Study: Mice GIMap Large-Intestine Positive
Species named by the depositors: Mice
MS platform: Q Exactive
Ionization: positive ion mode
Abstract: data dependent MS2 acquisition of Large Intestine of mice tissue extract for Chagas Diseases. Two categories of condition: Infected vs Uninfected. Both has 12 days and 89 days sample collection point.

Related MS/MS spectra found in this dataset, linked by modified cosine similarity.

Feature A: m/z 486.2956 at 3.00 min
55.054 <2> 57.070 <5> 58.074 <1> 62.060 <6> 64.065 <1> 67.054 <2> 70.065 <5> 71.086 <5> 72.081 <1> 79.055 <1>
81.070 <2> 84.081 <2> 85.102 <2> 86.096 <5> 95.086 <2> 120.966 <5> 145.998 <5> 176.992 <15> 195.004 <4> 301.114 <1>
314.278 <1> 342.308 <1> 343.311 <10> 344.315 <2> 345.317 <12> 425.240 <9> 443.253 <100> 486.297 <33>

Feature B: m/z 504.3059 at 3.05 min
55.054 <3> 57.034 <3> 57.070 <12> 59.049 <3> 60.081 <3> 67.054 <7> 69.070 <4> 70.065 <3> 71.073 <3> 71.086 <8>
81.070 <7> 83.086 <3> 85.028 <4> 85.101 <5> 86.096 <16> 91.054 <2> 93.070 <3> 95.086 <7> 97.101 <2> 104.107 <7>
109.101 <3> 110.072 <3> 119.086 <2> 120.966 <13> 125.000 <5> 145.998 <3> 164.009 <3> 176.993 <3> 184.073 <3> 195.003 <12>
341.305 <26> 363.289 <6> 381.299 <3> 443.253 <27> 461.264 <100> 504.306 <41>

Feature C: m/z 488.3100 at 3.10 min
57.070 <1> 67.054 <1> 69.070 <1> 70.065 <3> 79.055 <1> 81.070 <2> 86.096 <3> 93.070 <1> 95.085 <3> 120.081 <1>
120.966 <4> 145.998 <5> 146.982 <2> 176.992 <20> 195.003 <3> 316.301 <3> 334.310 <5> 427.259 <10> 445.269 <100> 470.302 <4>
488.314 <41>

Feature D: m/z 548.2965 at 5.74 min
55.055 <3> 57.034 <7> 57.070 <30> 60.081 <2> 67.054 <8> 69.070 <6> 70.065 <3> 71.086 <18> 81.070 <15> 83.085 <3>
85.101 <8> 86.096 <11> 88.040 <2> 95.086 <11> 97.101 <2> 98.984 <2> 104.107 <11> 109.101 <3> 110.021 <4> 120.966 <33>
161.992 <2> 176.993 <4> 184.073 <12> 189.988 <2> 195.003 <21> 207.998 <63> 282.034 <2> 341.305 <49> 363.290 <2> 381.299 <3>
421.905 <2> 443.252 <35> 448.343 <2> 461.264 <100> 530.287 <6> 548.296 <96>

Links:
B to D: +43.991, +CO2
C to B: +15.996, +O
A to B: +18.010, +H2O

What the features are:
D: Lipid LPS 18:0 (C24H48NO9P, [M+Na]+); chains and positions are not fixed.
B: [M+Na]+ of C23H48NO7P. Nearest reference: LPE 18:0; the fit is partial.
C: analog of B with -O: C23H48NO6P as [M+Na]+ (level 3). Likely change: one oxygen fewer (a deoxy form).
A: analog of B with -H2O: C23H46NNaO6P+ (level 3).
